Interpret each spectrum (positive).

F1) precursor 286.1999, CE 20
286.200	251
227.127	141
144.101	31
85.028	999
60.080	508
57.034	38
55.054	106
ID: The ion is C15H28NO4+. Class: Fatty Acyls. Estimated probability 1.00. Retention 7.9 min.
Peak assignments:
55.054: C4H7+
60.080: C3H10N+
85.028: C4H5O2+
227.127: C12H19O4+ (C3H9N lost)
286.200: C15H28NO4+ precursor

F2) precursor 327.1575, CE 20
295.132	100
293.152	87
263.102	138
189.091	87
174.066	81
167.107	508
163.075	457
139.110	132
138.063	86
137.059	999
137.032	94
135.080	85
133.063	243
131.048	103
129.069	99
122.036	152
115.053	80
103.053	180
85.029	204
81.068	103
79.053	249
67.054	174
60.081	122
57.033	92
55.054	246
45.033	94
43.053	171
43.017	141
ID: The ion is C20H23O4+. Estimated probability 1.00. Retention 7.4 min.
Structure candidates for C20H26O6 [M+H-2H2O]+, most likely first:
Secoisolariciresinol, COc1cc(CC(CO)C(CO)Cc2ccc(O)c(OC)c2)ccc1O: 0.30
something else: 0.70
Peak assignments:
43.017: C2H3O+
43.053: C3H7+
45.033: C2H5O+
55.054: C4H7+
57.033: C3H5O+
67.054: C5H7+
85.029: C4H5O2+
103.053: C8H7+
115.053: C9H7+
122.036: C7H6O2+•
129.069: C10H9+
131.048: C9H7O+
135.080: C9H11O+
137.059: C8H9O2+
163.075: C10H11O2+
167.107: C10H15O2+
189.091: C12H13O2+
295.132: C19H19O3+ (CH4O lost)

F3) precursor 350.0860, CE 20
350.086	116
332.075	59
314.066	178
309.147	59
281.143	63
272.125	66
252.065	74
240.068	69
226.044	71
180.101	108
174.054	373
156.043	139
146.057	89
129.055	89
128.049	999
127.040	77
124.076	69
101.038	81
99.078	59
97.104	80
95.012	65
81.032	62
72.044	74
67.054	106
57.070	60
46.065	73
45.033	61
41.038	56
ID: Best ion formula, uncertain: C16H16NO8+. Estimated probability 0.67. Retention 7.6 min.
Peak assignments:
41.038: C3H5+
45.033: C2H5O+
46.065: C2H8N+
57.070: C4H9+
67.054: C5H7+
72.044: C3H6NO+
81.032: C5H5O+
95.012: C5H3O2+
101.038: C8H5+
128.049: C9H6N+
156.043: C10H6NO+
174.054: C10H8NO2+
252.065: C15H10NO3+ (CH6O5 lost)
314.066: C16H12NO6+ (2 H2O lost)
332.075: C16H14NO7+ (H2O lost)
350.086: C16H16NO8+ precursor

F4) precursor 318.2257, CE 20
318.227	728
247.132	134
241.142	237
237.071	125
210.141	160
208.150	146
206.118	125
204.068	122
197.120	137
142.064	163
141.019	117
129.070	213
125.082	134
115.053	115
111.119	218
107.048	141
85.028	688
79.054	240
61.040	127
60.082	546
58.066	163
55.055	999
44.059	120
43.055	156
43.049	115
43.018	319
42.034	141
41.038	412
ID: Lipid: CAR 9:0;O (C16H31NO5, [M+H]+). Retention 7.9 min.
Peak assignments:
41.038: C3H5+
42.034: C2H4N+
43.018: C2H3O+
43.055: C3H7+
55.055: C4H7+
58.066: C3H8N+
79.054: C6H7+
85.028: C4H5O2+
107.048: C7H7O+
115.053: C9H7+
129.070: C10H9+
141.019: C6H5O4+
142.064: C10H8N+
241.142: C13H21O4+ (C3H11NO lost)
318.227: C16H32NO5+ precursor

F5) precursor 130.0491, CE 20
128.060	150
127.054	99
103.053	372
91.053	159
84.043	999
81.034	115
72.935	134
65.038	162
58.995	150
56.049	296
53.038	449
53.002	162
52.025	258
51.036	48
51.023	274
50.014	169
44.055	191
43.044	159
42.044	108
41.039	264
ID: The ion is C5H8NO3+. Estimated probability 0.98. Retention 7.6 min.
Structure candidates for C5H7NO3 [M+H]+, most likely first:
Pyroglutamic acid, O=C1CCC(C(=O)O)N1: 0.09
4-Oxoproline, O=C1CNC(C(=O)O)C1: 0.03
something else: 0.88
Peak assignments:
41.039: C3H5+ (C2H3NO3 lost)
51.023: C4H3+ (CH5NO3 lost)
53.002: C3HO+ (C2H7NO2 lost)
53.038: C4H5+ (CH3NO3 lost)
56.049: C3H6N+ (C2H2O3 lost)
84.043: C4H6NO+ (CH2O2 lost)

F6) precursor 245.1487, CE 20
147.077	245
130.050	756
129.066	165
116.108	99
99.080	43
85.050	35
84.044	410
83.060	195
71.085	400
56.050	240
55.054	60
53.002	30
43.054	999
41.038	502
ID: Likely formula C11H20N2O4 ([M+H]+, ion C11H21N2O4+). Class: Carboxylic acids and derivatives. Estimated probability 0.99. Retention 7.4 min.
Peak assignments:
41.038: C3H5+
43.054: C3H7+
55.054: C4H7+
56.050: C3H6N+
71.085: C5H11+
83.060: C4H7N2+
84.044: C4H6NO+
99.080: C6H11O+
129.066: C5H9N2O2+
130.050: C5H8NO3+
147.077: C5H11N2O3+ (C6H10O lost)

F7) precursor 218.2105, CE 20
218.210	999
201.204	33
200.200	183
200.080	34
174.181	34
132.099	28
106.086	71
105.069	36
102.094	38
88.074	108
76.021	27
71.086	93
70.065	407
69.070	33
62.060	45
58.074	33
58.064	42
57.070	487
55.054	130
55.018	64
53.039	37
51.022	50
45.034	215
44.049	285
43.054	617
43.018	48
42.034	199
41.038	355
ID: The ion is C12H28NO2+. Class: Organonitrogen compounds. Estimated probability 1.00. Retention 7.9 min.
Peak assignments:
41.038: C3H5+
42.034: C2H4N+
43.018: C2H3O+
43.054: C3H7+
44.049: C2H6N+
45.034: C2H5O+
51.022: C4H3+
53.039: C4H5+
55.018: C3H3O+
55.054: C4H7+
57.070: C4H9+
58.064: C3H8N+
62.060: C2H8NO+
69.070: C5H9+
70.065: C4H8N+
71.086: C5H11+
106.086: C4H12NO2+
200.200: C12H26NO+ (H2O lost)
218.210: C12H28NO2+ precursor

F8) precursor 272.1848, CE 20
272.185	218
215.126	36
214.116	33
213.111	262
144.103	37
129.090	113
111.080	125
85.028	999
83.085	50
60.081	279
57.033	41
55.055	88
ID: acylcarnitine; CAR 7:1; C14H25NO4; [M+H]+. Retention 7.5 min.
Peak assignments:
55.055: C4H7+
57.033: C3H5O+
60.081: C3H10N+
83.085: C6H11+
85.028: C4H5O2+
111.080: C7H11O+
129.090: C7H13O2+
213.111: C11H17O4+ (C3H9N lost)
272.185: C14H26NO4+ precursor

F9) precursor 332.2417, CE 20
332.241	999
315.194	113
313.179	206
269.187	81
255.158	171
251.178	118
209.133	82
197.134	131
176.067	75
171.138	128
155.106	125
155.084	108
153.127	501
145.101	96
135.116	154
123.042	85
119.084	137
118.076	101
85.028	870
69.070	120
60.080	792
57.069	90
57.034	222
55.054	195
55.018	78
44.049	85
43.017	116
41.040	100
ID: CAR 10:0;O, C17H33NO5, [M+H]+; acylcarnitine by its class-specific fragments. Only the carbons, unsaturation and extra oxygens of the chain are known. Retention 7.9 min.
Peak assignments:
43.017: C2H3O+
44.049: C2H6N+
55.018: C3H3O+
55.054: C4H7+
57.034: C3H5O+
57.069: C4H9+
60.080: C3H10N+
69.070: C5H9+
85.028: C4H5O2+
119.084: C9H11+
135.116: C10H15+
145.101: C11H13+
153.127: C10H17O+
155.084: C12H11+
155.106: C9H15O2+
171.138: C10H19O2+
255.158: C14H23O4+ (C3H11NO lost)
332.241: C17H34NO5+ precursor

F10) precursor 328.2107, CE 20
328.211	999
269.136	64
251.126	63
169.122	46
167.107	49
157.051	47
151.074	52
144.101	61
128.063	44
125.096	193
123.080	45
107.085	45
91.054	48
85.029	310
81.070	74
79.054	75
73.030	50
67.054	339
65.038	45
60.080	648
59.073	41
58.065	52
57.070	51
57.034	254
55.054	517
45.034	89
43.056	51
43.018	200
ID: CAR 10:2;O, C17H29NO5, [M+H]+; acylcarnitine by its class-specific fragments. Retention 7.7 min.
Peak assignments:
43.018: C2H3O+
45.034: C2H5O+
55.054: C4H7+
57.034: C3H5O+
57.070: C4H9+
58.065: C3H8N+
60.080: C3H10N+
65.038: C5H5+
67.054: C5H7+
79.054: C6H7+
81.070: C6H9+
85.029: C4H5O2+
91.054: C7H7+
107.085: C8H11+
123.080: C8H11O+
125.096: C8H13O+
144.101: C7H14NO2+
151.074: C9H11O2+
169.122: C10H17O2+
251.126: C14H19O4+ (C3H11NO lost)
269.136: C14H21O5+ (C3H9N lost)
328.211: C17H30NO5+ precursor

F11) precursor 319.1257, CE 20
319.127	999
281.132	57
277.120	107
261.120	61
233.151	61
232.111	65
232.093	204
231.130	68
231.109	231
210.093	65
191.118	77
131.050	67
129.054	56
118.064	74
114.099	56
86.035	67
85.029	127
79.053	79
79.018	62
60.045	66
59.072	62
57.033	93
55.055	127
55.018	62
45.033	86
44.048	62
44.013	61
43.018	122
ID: Likely formula C14H20N2O5 ([M+Na]+, ion C14H20N2NaO5+). Class: Carboxylic acids and derivatives. Another ion of the same compound would help confirm this. Estimated probability 0.92. Retention 7.5 min.
Peak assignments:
43.018: C2H3O+
44.013: CH2NO+
44.048: C2H6N+
45.033: C2H5O+
55.018: C3H3O+
55.055: C4H7+
57.033: C3H5O+
79.018: C5H3O+
129.054: C6H9O3+
231.109: C11H16N2NaO2+ (C3H4O3 lost)
232.093: C11H15NNaO3+ (C3H5NO2 lost)
261.120: C12H18N2NaO3+ (C2H2O2 lost)
319.127: C14H20N2NaO5+ precursor

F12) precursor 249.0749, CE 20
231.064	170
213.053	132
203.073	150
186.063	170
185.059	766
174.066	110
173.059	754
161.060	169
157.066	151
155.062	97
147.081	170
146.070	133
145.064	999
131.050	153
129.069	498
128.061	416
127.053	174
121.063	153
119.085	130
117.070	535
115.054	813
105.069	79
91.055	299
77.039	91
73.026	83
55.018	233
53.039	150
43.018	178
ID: Likely formula C13H12O5 ([M+H]+, ion C13H13O5+). Estimated probability 0.84. Retention 7.6 min.
Structure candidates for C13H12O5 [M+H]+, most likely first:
O=C1OCC2C1Cc1cc3c(cc1C2O)OCO3: 0.24
O=C1OCC2C1COC2c1ccc2c(c1)OCO2: 0.09
O=C1OCC2Cc3c(cc4c(c3O)OCO4)CC12: 0.04
something else: 0.63
Peak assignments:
43.018: C2H3O+
53.039: C4H5+
55.018: C3H3O+
77.039: C6H5+
105.069: C8H9+
115.054: C9H7+
117.070: C9H9+
119.085: C9H11+
127.053: C10H7+
128.061: C10H8+•
129.069: C10H9+
145.064: C10H9O+
147.081: C10H11O+
161.060: C10H9O2+ (C3H4O3 lost)
173.059: C11H9O2+ (C2H4O3 lost)
185.059: C12H9O2+ (CH2O2 + H2O lost)
213.053: C13H9O3+ (2 H2O lost)
231.064: C13H11O4+ (H2O lost)

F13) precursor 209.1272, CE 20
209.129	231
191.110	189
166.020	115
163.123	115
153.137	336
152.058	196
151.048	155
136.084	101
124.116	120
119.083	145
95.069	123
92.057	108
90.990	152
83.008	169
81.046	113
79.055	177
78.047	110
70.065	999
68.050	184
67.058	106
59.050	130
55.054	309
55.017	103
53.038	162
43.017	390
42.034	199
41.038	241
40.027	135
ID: The ion is C11H17N2O2+. Estimated probability 0.91. Retention 7.4 min.
Peak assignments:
41.038: C3H5+
42.034: C2H4N+
43.017: C2H3O+
53.038: C4H5+
55.017: C3H3O+
55.054: C4H7+
59.050: C3H7O+
68.050: C4H6N+
70.065: C4H8N+
78.047: C6H6+•
79.055: C6H7+
152.058: C7H8N2O2+•
163.123: C10H15N2+ (CH2O2 lost)
209.129: C11H17N2O2+ precursor

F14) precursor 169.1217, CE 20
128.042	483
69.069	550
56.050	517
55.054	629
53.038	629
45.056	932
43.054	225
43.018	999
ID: The ion is C10H17O2+. Estimated probability 0.94. Retention 7.7 min.
Peak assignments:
43.018: C2H3O+
43.054: C3H7+
53.038: C4H5+
55.054: C4H7+
69.069: C5H9+

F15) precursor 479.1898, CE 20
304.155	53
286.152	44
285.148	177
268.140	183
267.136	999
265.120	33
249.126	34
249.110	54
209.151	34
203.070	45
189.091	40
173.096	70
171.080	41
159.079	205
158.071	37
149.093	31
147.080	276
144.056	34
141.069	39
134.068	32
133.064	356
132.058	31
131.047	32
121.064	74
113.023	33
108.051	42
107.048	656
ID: Likely formula C24H30O10 ([M+H]+, ion C24H31O10+). Class: Lignan glycosides. Estimated probability 0.93. Retention 7.9 min.
Structure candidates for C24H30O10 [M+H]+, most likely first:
Enterodiol glucuronide, O=C(O)C1OC(Oc2cccc(CC(CO)C(CO)Cc3cccc(O)c3)c2)C(O)C(O)C1O: 0.11
something else: 0.89
Peak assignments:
107.048: C7H7O+
121.064: C8H9O+
133.064: C9H9O+
147.080: C10H11O+
159.079: C11H11O+
171.080: C12H11O+
173.096: C12H13O+
203.070: C12H11O3+
267.136: C18H19O2+
285.148: C18H21O3+

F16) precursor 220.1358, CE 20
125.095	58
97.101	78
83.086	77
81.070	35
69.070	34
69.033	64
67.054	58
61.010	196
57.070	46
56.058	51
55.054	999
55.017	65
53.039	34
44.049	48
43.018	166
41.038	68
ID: Best ion formula, uncertain: C10H22NO2S+. Estimated probability 0.69. Retention 7.7 min.
Peak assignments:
41.038: C3H5+
43.018: C2H3O+
44.049: C2H6N+
55.017: C3H3O+
55.054: C4H7+
57.070: C4H9+
61.010: C2H5S+
67.054: C5H7+
69.033: C4H5O+
83.086: C6H11+
97.101: C7H13+
125.095: C8H13O+ (C2H9NOS lost)

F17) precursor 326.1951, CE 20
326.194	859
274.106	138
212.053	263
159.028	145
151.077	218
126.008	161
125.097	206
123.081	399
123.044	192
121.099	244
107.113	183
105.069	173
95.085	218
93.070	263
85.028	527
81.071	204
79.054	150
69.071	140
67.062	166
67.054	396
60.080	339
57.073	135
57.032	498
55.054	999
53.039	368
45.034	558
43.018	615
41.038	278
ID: Level 3: CAR 10:3;O | C17H27NO5 | [M+H]+. Only the carbons, unsaturation and extra oxygens of the chain are known. Retention 7.7 min.
Peak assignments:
41.038: C3H5+
43.018: C2H3O+
45.034: C2H5O+
53.039: C4H5+
55.054: C4H7+
60.080: C3H10N+
67.054: C5H7+
79.054: C6H7+
85.028: C4H5O2+
93.070: C7H9+
95.085: C7H11+
105.069: C8H9+
123.044: C7H7O2+
123.081: C8H11O+
159.028: C6H7O5+
326.194: C17H28NO5+ precursor

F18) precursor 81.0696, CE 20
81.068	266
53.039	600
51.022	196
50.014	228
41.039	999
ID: The ion is C6H9+. Estimated probability 0.91. Retention 7.7 min.
Peak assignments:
41.039: C3H5+ (C3H4 lost)
51.022: C4H3+ (C2H6 lost)
53.039: C4H5+ (C2H4 lost)

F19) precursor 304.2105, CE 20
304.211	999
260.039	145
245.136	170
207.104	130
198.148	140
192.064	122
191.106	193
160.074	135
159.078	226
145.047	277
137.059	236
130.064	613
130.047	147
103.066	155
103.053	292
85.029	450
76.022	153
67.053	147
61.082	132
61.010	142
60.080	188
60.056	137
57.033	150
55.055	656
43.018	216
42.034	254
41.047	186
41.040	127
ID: CAR 8:0;O, C15H29NO5, [M+H]+; acylcarnitine by its class-specific fragments. The places of the oxygens and of any double bond are not determined. Retention 7.5 min.
Peak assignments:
42.034: C2H4N+
43.018: C2H3O+
55.055: C4H7+
57.033: C3H5O+
60.080: C3H10N+
85.029: C4H5O2+
103.053: C8H7+
130.064: C9H8N+
137.059: C8H9O2+
160.074: C10H10NO+
191.106: C12H15O2+
198.148: C11H20NO2+
304.211: C15H30NO5+ precursor

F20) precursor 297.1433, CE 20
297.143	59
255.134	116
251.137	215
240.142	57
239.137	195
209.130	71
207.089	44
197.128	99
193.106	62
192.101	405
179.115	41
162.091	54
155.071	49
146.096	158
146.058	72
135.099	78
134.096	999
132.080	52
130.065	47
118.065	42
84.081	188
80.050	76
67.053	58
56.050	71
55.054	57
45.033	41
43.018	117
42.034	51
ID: Likely formula C14H20N2O5 ([M+H]+, ion C14H21N2O5+). Class: Carboxylic acids and derivatives. Estimated probability 0.94. Retention 7.6 min.
Structure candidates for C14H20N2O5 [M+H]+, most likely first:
CC(=O)NC(CCCCn1cccc1C(=O)CO)C(=O)O (in silico): 0.11
CC(=O)NC(CCCCn1c(C=O)ccc1CO)C(=O)O (in silico): 0.03
something else: 0.86
Peak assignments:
42.034: C2H4N+
43.018: C2H3O+
45.033: C2H5O+
55.054: C4H7+
56.050: C3H6N+
80.050: C5H6N+
84.081: C5H10N+
118.065: C8H8N+
130.065: C9H8N+
132.080: C9H10N+
134.096: C9H12N+
146.096: C10H12N+
162.091: C10H12NO+
192.101: C11H14NO2+
197.128: C10H17N2O2+
239.137: C12H19N2O3+ (C2H2O2 lost)
251.137: C13H19N2O3+ (CH2O2 lost)
255.134: C12H19N2O4+ (C2H2O lost)
297.143: C14H21N2O5+ precursor

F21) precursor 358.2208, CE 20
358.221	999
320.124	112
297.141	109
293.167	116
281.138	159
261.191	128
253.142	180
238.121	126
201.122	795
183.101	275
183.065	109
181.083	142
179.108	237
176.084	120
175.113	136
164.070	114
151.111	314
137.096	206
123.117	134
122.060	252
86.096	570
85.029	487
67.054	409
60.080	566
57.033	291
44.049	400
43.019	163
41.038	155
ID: Level 3: CAR 11:2;O2 | C18H31NO6 | [M+H]+. Retention 7.5 min.
Peak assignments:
41.038: C3H5+
44.049: C2H6N+
57.033: C3H5O+
60.080: C3H10N+
67.054: C5H7+
86.096: C5H12N+
122.060: C7H8NO+
123.117: C9H15+
137.096: C9H13O+
151.111: C10H15O+
164.070: C9H10NO2+
183.065: C9H11O4+
183.101: C10H15O3+
253.142: C14H21O4+
281.138: C15H21O5+ (C3H11NO lost)
358.221: C18H32NO6+ precursor

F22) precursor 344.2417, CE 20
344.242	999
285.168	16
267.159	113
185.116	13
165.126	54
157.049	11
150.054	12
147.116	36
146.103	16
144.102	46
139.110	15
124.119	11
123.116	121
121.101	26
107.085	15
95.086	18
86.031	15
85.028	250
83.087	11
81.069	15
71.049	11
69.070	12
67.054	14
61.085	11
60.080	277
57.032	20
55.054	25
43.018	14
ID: [M+H]+ of CAR 11:1;O, C18H33NO5 (rule-based lipid annotation). Retention 7.5 min.
Peak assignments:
43.018: C2H3O+
55.054: C4H7+
60.080: C3H10N+
67.054: C5H7+
69.070: C5H9+
81.069: C6H9+
85.028: C4H5O2+
95.086: C7H11+
107.085: C8H11+
121.101: C9H13+
123.116: C9H15+
139.110: C9H15O+
144.102: C7H14NO2+
147.116: C11H15+
150.054: C8H8NO2+
165.126: C11H17O+
185.116: C10H17O3+
267.159: C15H23O4+ (C3H11NO lost)
285.168: C15H25O5+ (C3H9N lost)
344.242: C18H34NO5+ precursor

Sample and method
Species: Homo sapiens
Instrument: Bruker TIMS tof MS
Preparation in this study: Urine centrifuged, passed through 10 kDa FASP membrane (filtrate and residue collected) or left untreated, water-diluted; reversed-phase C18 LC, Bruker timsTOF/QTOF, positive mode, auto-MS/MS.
Material: urine
Extract: FASP residue (concentrate)
Sample: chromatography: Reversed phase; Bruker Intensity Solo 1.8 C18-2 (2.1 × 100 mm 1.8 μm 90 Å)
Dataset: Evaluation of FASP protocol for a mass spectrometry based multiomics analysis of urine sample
